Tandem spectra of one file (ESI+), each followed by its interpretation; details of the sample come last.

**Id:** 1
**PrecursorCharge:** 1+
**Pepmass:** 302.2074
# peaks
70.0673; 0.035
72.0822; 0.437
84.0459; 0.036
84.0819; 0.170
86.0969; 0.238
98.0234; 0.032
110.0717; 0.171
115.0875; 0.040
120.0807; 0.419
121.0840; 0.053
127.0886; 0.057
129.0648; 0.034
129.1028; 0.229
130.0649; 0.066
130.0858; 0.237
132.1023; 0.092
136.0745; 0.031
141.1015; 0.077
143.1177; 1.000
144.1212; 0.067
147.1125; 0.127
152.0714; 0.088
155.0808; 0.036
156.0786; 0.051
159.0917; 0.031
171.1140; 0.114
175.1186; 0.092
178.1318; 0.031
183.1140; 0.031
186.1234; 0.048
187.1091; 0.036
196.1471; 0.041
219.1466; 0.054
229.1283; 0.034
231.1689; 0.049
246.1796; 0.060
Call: Ion C14H28N3O4+, likely [M+H]+ of C14H27N3O4; structure open. Elutes at 147 s.
Possible structures for C14H27N3O4 [M+H]+ (probability): Ala-Val-Leu, CC(C)CC(NC(=O)C(NC(=O)C(C)N)C(C)C)C(=O)O (19%); Ala-Val-Ile, CCC(C)C(NC(=O)C(NC(=O)C(C)N)C(C)C)C(=O)O (11%); other (70%)
Peak assignments: 86.0969 C5H12N+; 110.0717 C5H8N3+; 130.0649 C9H8N+; 130.0858 C6H12NO2+; 132.1023 C6H14NO2+; 141.1015 C7H13N2O+; 143.1177 C7H15N2O+; 147.1125 C6H15N2O2+; 152.0714 C8H10NO2+; 186.1234 C8H16N3O2+; 231.1689 C11H23N2O3+ (C3H5NO lost)

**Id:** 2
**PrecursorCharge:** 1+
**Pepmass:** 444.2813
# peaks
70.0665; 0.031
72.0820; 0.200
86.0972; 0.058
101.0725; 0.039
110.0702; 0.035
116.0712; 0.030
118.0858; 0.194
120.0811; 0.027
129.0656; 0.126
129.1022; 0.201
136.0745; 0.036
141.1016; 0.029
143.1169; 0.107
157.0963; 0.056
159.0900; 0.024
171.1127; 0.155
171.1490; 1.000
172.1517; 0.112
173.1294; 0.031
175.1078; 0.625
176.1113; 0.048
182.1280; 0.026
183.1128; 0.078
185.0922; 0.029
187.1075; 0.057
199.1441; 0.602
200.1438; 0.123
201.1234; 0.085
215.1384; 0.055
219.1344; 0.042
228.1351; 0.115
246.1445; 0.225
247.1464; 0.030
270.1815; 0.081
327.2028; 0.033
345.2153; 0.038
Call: Ion C20H38N5O6+, likely [M+H]+ of C20H37N5O6; structure open. Class: Polypeptides. Elutes at 150 s.
Possible structures for C20H37N5O6 [M+H]+ (probability): CC(NC(=O)C(NC(=O)C(N)C(C)C)C(C)C)C(=O)NCC(=O)NC(C(=O)O)C(C)C (in silico) (21%); other (79%)
Peak assignments: 86.0972 C5H12N+; 118.0858 C5H12NO2+; 129.0656 C5H9N2O2+; 143.1169 C7H15N2O+; 157.0963 C7H13N2O2+; 171.1127 C8H15N2O2+; 171.1490 C9H19N2O+; 175.1078 C7H15N2O3+; 183.1128 C9H15N2O2+; 187.1075 C8H15N2O3+; 199.1441 C10H19N2O2+; 200.1438 C14H18N+; 201.1234 C9H17N2O3+; 215.1384 C10H19N2O3+; 219.1344 C9H19N2O4+; 246.1445 C10H20N3O4+; 270.1815 C13H24N3O3+

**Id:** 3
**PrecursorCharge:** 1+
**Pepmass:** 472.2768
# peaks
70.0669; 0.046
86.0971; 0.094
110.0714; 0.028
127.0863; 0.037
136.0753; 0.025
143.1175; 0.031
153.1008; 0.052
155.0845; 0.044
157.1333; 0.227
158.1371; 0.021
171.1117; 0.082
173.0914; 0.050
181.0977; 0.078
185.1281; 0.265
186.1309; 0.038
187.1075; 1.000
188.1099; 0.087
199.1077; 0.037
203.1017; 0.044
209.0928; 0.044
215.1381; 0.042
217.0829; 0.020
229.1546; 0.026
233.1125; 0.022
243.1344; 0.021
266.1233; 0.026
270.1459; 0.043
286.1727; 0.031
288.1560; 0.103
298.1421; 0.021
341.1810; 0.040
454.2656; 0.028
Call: Ion C21H38N5O7+, likely [M+H]+ of C21H37N5O7; structure open. Elutes at 122 s.
Possible structures for C21H37N5O7 [M+H]+ (probability): CC(C)CC(N)C(=O)NC(C)C(=O)NC(C(=O)N1CCCC1C(=O)NC(C)C(=O)O)C(C)O (in silico) (8%); CCC(C)C(N)C(=O)NC(C)C(=O)NC(C(=O)N1CCCC1C(=O)NC(C)C(=O)O)C(C)O (in silico) (3%); other (89%)
Peak assignments: 86.0971 C5H12N+; 155.0845 C12H11+; 157.1333 C8H17N2O+; 171.1117 C8H15N2O2+; 173.0914 C7H13N2O3+; 181.0977 C9H13N2O2+; 185.1281 C9H17N2O2+; 187.1075 C8H15N2O3+; 203.1017 C8H15N2O4+; 209.0928 C10H13N2O3+; 215.1381 C10H19N2O3+; 288.1560 C12H22N3O5+; 341.1810 C15H25N4O5+

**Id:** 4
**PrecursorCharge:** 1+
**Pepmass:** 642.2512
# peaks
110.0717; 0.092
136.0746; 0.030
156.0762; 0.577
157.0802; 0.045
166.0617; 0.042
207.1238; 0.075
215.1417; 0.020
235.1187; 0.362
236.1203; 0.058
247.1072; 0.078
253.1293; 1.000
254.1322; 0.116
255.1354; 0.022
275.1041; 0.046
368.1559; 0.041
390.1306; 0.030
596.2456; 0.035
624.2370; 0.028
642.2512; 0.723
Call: Ion C29H36N7O10+, likely [M+H]+ of C29H35N7O10; structure open. Class: Polypeptides. Elutes at 86 s.
Possible structures for C29H35N7O10 [M+H]+ (probability): O=C(O)CC(NC(=O)C(Cc1ccc(O)cc1)NC(=O)C1CCC(=O)N1)C(=O)N1CCCC1C(=O)NC(Cc1cnc[nH]1)C(=O)O (in silico) (22%); other (78%)
Peak assignments: 110.0717 C5H8N3+; 156.0762 C6H10N3O2+; 166.0617 C7H8N3O2+; 207.1238 C10H15N4O+; 235.1187 C11H15N4O2+; 247.1072 C13H15N2O3+; 253.1293 C11H17N4O3+; 275.1041 C15H11N6+; 642.2512 precursor

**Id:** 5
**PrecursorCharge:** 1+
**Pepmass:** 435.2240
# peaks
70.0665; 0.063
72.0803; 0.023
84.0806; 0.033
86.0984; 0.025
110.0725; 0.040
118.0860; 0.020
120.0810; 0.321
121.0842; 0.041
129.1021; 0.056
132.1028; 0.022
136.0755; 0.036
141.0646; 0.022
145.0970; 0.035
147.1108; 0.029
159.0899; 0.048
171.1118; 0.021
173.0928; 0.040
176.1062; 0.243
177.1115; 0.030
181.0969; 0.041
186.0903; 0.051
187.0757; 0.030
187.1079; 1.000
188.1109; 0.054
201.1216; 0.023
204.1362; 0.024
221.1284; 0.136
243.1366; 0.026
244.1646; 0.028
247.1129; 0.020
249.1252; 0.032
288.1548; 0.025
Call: Ion C21H31N4O6+, likely [M+H]+ of C21H30N4O6; structure open. Class: Polypeptides. Elutes at 100 s.
Possible structures for C21H30N4O6 [M+H]+ (probability): CC(NC(=O)C1CCCN1C(=O)C(NC(=O)C(N)Cc1ccccc1)C(C)O)C(=O)O (in silico) (21%); other (79%)
Peak assignments: 176.1062 C11H14NO+; 181.0969 C9H13N2O2+; 186.0903 C12H12NO+; 187.1079 C8H15N2O3+; 221.1284 C12H17N2O2+

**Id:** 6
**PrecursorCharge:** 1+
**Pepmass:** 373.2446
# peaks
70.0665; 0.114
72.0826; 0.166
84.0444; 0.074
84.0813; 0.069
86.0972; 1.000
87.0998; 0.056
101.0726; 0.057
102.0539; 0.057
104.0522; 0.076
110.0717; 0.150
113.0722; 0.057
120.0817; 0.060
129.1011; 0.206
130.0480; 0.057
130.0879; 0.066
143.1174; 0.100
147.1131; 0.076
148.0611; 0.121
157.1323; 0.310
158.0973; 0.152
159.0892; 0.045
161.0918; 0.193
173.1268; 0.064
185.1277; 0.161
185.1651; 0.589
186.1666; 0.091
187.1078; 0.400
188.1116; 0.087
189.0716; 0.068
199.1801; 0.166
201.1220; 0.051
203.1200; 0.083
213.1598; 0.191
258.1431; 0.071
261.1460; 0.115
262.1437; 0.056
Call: Ion formula C17H33N4O5+; adduct and structure open. Elutes at 100 s.
Peak assignments: 84.0444 C4H6NO+; 84.0813 C5H10N+; 86.0972 C5H12N+; 110.0717 C5H8N3+; 143.1174 C7H15N2O+; 147.1131 C6H15N2O2+; 148.0611 C5H10NO4+; 161.0918 C6H13N2O3+; 185.1277 C9H17N2O2+; 185.1651 C10H21N2O+; 187.1078 C8H15N2O3+; 199.1801 C11H23N2O+; 213.1598 C11H21N2O2+; 261.1460 C14H19N3O2+•; 262.1437 C15H20NO3+

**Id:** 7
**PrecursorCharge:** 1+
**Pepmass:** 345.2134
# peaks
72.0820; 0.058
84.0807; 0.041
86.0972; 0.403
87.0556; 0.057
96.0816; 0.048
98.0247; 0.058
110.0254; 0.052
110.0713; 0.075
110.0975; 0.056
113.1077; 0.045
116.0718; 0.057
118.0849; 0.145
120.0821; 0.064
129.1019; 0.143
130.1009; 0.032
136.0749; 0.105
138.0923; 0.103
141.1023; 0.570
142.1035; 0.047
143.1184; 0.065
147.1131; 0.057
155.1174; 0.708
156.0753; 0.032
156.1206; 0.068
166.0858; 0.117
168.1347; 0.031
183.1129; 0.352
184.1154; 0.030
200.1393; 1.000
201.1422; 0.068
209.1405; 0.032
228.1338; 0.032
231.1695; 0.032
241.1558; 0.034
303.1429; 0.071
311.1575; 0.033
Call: Ion C15H29N4O5+, likely [M+H]+ of C15H28N4O5; structure open. Elutes at 124 s.
Possible structures for C15H28N4O5 [M+H]+ (probability): Asn-Leu-Val, CC(C)CC(NC(=O)C(N)CC(N)=O)C(=O)NC(C(=O)O)C(C)C (15%); Asn-Ile-Val, CCC(C)C(NC(=O)C(N)CC(N)=O)C(=O)NC(C(=O)O)C(C)C (11%); other (74%)
Peak assignments: 84.0807 C5H10N+; 86.0972 C5H12N+; 87.0556 C3H7N2O+; 96.0816 C6H10N+; 110.0713 C5H8N3+; 113.1077 C6H13N2+; 136.0749 C8H10NO+; 141.1023 C7H13N2O+; 143.1184 C7H15N2O+; 147.1131 C6H15N2O2+; 155.1174 C8H15N2O+; 166.0858 C9H12NO2+; 183.1129 C9H15N2O2+; 200.1393 C9H18N3O2+

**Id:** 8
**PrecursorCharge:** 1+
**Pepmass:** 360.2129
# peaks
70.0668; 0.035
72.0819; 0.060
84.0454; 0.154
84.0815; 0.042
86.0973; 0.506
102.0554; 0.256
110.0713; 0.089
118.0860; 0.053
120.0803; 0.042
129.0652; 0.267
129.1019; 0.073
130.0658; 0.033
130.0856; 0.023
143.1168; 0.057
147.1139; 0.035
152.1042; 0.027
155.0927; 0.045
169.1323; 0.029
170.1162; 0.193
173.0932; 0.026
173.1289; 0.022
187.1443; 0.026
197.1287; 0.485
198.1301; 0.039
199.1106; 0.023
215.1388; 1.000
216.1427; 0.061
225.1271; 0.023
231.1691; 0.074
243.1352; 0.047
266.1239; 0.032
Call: Ion C16H30N3O6+, likely [M+H]+ of C16H29N3O6; structure open. Elutes at 129 s.
Possible structures for C16H29N3O6 [M+H]+ (probability): Glu-Ile-Val, CCC(C)C(NC(=O)C(N)CCC(=O)O)C(=O)NC(C(=O)O)C(C)C (12%); Glu-Leu-Val, CC(C)CC(NC(=O)C(N)CCC(=O)O)C(=O)NC(C(=O)O)C(C)C (8%); other (80%)
Peak assignments: 84.0815 C5H10N+; 86.0973 C5H12N+; 102.0554 C4H8NO2+; 110.0713 C5H8N3+; 118.0860 C5H12NO2+; 129.0652 C5H9N2O2+; 143.1168 C7H15N2O+; 197.1287 C10H17N2O2+; 215.1388 C10H19N2O3+; 231.1691 C11H23N2O3+

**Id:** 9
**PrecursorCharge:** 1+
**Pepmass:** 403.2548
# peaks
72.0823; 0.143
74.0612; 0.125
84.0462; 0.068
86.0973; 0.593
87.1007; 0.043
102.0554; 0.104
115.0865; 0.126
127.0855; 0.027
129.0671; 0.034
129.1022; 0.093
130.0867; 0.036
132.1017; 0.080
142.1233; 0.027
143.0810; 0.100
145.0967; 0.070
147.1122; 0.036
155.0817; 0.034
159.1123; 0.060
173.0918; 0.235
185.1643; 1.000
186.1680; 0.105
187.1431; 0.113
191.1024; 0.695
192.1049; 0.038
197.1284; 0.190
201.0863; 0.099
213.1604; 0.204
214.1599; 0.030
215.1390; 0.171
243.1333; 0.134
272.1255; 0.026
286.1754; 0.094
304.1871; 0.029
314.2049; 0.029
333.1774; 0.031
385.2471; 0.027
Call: Ion C18H35N4O6+, likely [M+H]+ of C18H34N4O6; structure open. Class: Polypeptides. Elutes at 83 s.
Peak assignments: 86.0973 C5H12N+; 102.0554 C4H8NO2+; 115.0865 C5H11N2O+; 132.1017 C6H14NO2+; 143.0810 C6H11N2O2+; 145.0967 C6H13N2O2+; 159.1123 C7H15N2O2+; 173.0918 C7H13N2O3+; 185.1643 C10H21N2O+; 187.1431 C9H19N2O2+; 191.1024 C7H15N2O4+; 197.1284 C10H17N2O2+; 201.0863 C8H13N2O4+; 213.1604 C11H21N2O2+; 215.1390 C10H19N2O3+; 243.1333 C11H19N2O4+; 286.1754 C13H24N3O4+

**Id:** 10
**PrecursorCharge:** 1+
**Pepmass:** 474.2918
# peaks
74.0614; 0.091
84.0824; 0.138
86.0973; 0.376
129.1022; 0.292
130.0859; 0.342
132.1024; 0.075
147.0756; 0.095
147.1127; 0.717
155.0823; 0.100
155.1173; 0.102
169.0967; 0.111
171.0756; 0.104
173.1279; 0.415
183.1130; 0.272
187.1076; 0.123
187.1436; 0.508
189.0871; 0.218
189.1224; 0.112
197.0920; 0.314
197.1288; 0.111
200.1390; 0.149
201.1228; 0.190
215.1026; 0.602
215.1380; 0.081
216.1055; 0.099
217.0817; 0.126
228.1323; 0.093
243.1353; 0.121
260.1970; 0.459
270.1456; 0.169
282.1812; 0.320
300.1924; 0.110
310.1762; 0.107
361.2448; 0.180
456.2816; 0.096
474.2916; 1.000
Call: Ion C21H40N5O7+, likely [M+H]+ of C21H39N5O7; structure open. Elutes at 90 s.
Possible structures for C21H39N5O7 [M+H]+ (probability): CC(=O)NC(C)C(=O)NC(C(=O)NC(CC(C)C)C(=O)NC(CCCCN)C(=O)O)C(C)O (in silico) (13%); other (87%)
Peak assignments: 86.0973 C5H12N+; 130.0859 C6H12NO2+; 132.1024 C6H14NO2+; 147.0756 C5H11N2O3+; 147.1127 C6H15N2O2+; 155.0823 C7H11N2O2+; 155.1173 C8H15N2O+; 169.0967 C8H13N2O2+; 171.0756 C7H11N2O3+; 173.1279 C8H17N2O2+; 183.1130 C9H15N2O2+; 187.1076 C8H15N2O3+; 187.1436 C9H19N2O2+; 189.0871 C7H13N2O4+; 189.1224 C8H17N2O3+; 197.0920 C9H13N2O3+; 197.1288 C10H17N2O2+; 200.1390 C9H18N3O2+; 201.1228 C9H17N2O3+; 215.1026 C9H15N2O4+; 215.1380 C10H19N2O3+; 217.0817 C8H13N2O5+; 243.1353 C14H17N3O+•; 260.1970 C12H26N3O3+; 282.1812 C14H24N3O3+; 300.1924 C14H26N3O4+; 310.1762 C15H24N3O4+; 361.2448 C16H33N4O5+; 456.2816 C21H38N5O6+ (H2O lost); 474.2916 precursor

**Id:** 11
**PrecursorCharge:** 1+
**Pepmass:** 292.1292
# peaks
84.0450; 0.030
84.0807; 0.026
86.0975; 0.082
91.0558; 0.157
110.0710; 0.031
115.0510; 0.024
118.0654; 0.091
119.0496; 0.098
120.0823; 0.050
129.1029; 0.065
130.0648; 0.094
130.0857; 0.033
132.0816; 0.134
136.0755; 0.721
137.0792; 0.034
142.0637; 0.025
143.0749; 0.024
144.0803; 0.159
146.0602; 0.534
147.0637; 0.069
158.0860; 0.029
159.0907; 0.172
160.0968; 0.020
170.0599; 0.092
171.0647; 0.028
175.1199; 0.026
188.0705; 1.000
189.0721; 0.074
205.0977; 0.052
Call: Ion formula C14H18N3O4+; adduct and structure open. Elutes at 88 s.
Possible structures for C14H17N3O4 [M+H]+ (probability): NC(CO)C(=O)NC(Cc1c[nH]c2ccccc12)C(=O)O (30%); Trp-Ser, NC(Cc1c[nH]c2ccccc12)C(=O)NC(CO)C(=O)O (3%); other (67%)
Peak assignments: 118.0654 C8H8N+; 119.0496 C8H7O+; 130.0648 C9H8N+; 132.0816 C9H10N+; 136.0755 C8H10NO+; 144.0803 C10H10N+; 146.0602 C9H8NO+; 159.0907 C10H11N2+; 170.0599 C11H8NO+; 188.0705 C11H10NO2+; 205.0977 C11H13N2O2+ (C3H5NO2 lost)

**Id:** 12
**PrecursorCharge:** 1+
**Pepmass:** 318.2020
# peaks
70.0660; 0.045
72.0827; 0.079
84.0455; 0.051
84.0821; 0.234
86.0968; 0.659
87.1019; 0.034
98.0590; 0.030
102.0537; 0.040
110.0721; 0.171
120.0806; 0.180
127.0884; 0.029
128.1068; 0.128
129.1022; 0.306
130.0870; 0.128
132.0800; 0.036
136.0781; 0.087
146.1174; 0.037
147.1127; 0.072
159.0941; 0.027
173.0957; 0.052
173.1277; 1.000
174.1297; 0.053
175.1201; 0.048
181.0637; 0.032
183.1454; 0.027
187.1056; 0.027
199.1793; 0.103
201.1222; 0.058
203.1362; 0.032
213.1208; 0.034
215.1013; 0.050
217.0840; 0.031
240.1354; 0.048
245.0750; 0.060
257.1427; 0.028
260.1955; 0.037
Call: Ion C14H28N3O5+, likely [M+H]+ of C14H27N3O5; structure open. Class: Carboxylic acids and derivatives. Elutes at 128 s.
Possible structures for C14H27N3O5 [M+H]+ (probability): Ser-Leu-Val, CC(C)CC(NC(=O)C(N)CO)C(=O)NC(C(=O)O)C(C)C (6%); Ser-Ile-Val, CCC(C)C(NC(=O)C(N)CO)C(=O)NC(C(=O)O)C(C)C (4%); Leu-Ser-Val, CC(C)CC(N)C(=O)NC(CO)C(=O)NC(C(=O)O)C(C)C (3%); other (87%)
Peak assignments: 70.0660 C4H8N+; 86.0968 C5H12N+; 128.1068 C7H14NO+; 130.0870 C6H12NO2+; 147.1127 C6H15N2O2+; 173.0957 C12H13O+; 173.1277 C8H17N2O2+; 199.1793 C11H23N2O+; 201.1222 C9H17N2O3+; 215.1013 C9H15N2O4+

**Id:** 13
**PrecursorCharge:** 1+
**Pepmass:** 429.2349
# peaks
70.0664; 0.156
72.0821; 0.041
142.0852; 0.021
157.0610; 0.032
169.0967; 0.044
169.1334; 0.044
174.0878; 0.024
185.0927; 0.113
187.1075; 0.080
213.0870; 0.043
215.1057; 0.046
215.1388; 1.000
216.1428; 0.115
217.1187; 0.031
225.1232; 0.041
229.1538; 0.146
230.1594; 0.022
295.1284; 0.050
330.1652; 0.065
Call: Ion C19H33N4O7+, likely [M+H]+ of C19H32N4O7; structure open. Class: Polypeptides. Elutes at 101 s.
Possible structures for C19H32N4O7 [M+H]+ (probability): CC(C)C(N)C(=O)NC(CC(=O)O)C(=O)N1CCCC1C(=O)NC(C(=O)O)C(C)C (in silico) (16%); other (84%)
Peak assignments: 169.0967 C8H13N2O2+; 169.1334 C9H17N2O+; 185.0927 C8H13N2O3+; 187.1075 C8H15N2O3+; 213.0870 C9H13N2O4+; 215.1057 C14H15O2+; 215.1388 C10H19N2O3+; 225.1232 C11H17N2O3+; 229.1538 C11H21N2O3+; 295.1284 C14H19N2O5+; 330.1652 C14H24N3O6+ (C5H9NO lost)

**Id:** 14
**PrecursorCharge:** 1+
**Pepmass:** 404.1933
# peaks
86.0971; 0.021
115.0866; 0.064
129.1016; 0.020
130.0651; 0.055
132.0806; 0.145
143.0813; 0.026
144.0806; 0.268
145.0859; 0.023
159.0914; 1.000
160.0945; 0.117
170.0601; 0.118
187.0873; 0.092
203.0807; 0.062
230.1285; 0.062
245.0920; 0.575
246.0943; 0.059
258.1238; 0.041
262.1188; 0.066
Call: Ion C19H26N5O5+, likely [M+H]+ of C19H25N5O5; structure open. Class: Polypeptides. Elutes at 134 s.
Possible structures for C19H25N5O5 [M+H]+ (probability): CC(N)C(=O)NC(C)C(=O)NC(Cc1c[nH]c2ccccc12)C(=O)NCC(=O)O (in silico) (22%); other (78%)
Peak assignments: 115.0866 C5H11N2O+; 130.0651 C9H8N+; 132.0806 C9H10N+; 144.0806 C10H10N+; 159.0914 C10H11N2+; 170.0601 C11H8NO+; 187.0873 C11H11N2O+; 203.0807 C11H11N2O2+; 230.1285 C13H16N3O+; 245.0920 C13H13N2O3+; 258.1238 C14H16N3O2+; 262.1188 C13H16N3O3+

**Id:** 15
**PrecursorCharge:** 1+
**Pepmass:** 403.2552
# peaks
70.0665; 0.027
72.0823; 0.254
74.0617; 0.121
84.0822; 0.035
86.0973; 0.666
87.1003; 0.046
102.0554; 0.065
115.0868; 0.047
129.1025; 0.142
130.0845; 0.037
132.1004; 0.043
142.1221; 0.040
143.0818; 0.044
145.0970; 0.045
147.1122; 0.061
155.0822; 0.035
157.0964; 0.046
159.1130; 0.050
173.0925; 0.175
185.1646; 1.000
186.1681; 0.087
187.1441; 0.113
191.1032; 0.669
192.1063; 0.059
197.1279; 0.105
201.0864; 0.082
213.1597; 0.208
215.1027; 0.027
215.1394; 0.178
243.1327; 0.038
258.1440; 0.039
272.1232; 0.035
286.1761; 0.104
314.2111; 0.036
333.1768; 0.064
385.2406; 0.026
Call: Ion C18H35N4O6+, likely [M+H]+ of C18H34N4O6; structure open. Class: Polypeptides. Elutes at 85 s.
Peak assignments: 102.0554 C4H8NO2+; 115.0868 C5H11N2O+; 142.1221 C8H16NO+; 143.0818 C6H11N2O2+; 145.0970 C6H13N2O2+; 147.1122 C6H15N2O2+; 157.0964 C7H13N2O2+; 159.1130 C7H15N2O2+; 173.0925 C7H13N2O3+; 185.1646 C10H21N2O+; 187.1441 C9H19N2O2+; 191.1032 C7H15N2O4+; 197.1279 C10H17N2O2+; 201.0864 C8H13N2O4+; 213.1597 C11H21N2O2+; 215.1394 C10H19N2O3+; 286.1761 C13H24N3O4+; 333.1768 C13H25N4O6+ (C5H10 lost)

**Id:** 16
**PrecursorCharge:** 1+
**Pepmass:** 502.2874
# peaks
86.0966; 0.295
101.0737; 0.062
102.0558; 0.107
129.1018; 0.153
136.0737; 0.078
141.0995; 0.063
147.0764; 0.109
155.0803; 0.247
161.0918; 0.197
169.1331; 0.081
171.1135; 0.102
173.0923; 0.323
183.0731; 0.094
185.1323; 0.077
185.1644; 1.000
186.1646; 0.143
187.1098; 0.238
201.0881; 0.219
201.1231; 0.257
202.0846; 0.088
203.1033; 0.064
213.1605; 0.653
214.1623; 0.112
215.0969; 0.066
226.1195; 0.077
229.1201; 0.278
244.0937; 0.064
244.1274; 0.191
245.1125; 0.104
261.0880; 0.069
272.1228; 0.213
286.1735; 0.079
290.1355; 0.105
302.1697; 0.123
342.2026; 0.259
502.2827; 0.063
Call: Ion C22H40N5O8+, likely [M+H]+ of C22H39N5O8; structure open. Class: Polypeptides. Elutes at 110 s.
Peak assignments: 86.0966 C5H12N+; 102.0558 C4H8NO2+; 147.0764 C5H11N2O3+; 155.0803 C5H9N5O+•; 161.0918 C6H13N2O3+; 169.1331 C9H17N2O+; 171.1135 C8H15N2O2+; 173.0923 C7H13N2O3+; 185.1323 C14H17+; 185.1644 C10H21N2O+; 187.1098 C11H13N3+•; 201.1231 C9H17N2O3+; 203.1033 C8H15N2O4+; 213.1605 C11H21N2O2+; 229.1201 C13H15N3O+•; 245.1125 C10H17N2O5+; 261.0880 C13H13N2O4+; 272.1228 C11H18N3O5+; 302.1697 C13H24N3O5+; 342.2026 C16H28N3O5+; 502.2827 precursor

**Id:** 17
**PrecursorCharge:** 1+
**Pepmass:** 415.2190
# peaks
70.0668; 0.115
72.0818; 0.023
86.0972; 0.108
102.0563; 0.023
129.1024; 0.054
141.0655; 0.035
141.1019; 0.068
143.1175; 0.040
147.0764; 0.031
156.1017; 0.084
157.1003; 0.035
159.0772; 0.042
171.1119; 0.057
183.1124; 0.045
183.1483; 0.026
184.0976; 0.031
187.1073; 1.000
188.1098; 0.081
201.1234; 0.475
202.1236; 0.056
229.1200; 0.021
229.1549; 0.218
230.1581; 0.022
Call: Ion C18H31N4O7+, likely [M+H]+ of C18H30N4O7; structure open. Elutes at 114 s.
Possible structures for C18H30N4O7 [M+H]+ (probability): CCC(C)C(NC(=O)C(N)CC(=O)O)C(=O)N1CCCC1C(=O)NC(C)C(=O)O (in silico) (8%); CC(C)CC(NC(=O)C(N)CC(=O)O)C(=O)N1CCCC1C(=O)NC(C)C(=O)O (in silico) (4%); other (88%)
Peak assignments: 86.0972 C5H12N+; 141.1019 C7H13N2O+; 143.1175 C7H15N2O+; 156.1017 C8H14NO2+; 159.0772 C6H11N2O3+; 171.1119 C8H15N2O2+; 183.1124 C9H15N2O2+; 187.1073 C8H15N2O3+; 201.1234 C9H17N2O3+; 229.1549 C11H21N2O3+

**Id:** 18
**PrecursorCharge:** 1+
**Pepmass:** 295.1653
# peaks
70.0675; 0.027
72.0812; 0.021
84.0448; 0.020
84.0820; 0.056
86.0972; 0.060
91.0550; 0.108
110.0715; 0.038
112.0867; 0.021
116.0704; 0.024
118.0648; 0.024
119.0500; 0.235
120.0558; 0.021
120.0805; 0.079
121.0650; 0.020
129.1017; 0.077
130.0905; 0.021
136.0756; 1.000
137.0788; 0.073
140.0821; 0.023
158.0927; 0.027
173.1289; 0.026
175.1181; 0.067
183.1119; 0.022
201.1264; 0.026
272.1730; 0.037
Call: [M+H]+ of C15H22N2O4: H-Tyr-Leu-OH, CC(C)CC(NC(=O)C(N)Cc1ccc(O)cc1)C(=O)O, or an isomer much like it. Elutes at 127 s.
Possible structures for C15H22N2O4 [M+H]+ (probability): H-Tyr-Leu-OH, CC(C)CC(NC(=O)C(N)Cc1ccc(O)cc1)C(=O)O (39%); H-Tyr-Ile-OH, CCC(C)C(NC(=O)C(N)Cc1ccc(O)cc1)C(=O)O (9%); other (52%)
Peak assignments: 86.0972 C5H12N+; 91.0550 C7H7+; 119.0500 C8H7O+; 136.0756 C8H10NO+

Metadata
Source: Mus musculus
MS platform: impact
Sample: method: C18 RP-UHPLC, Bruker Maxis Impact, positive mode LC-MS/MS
Keywords: GNPS, Metabolomics, mus musculus
Accession: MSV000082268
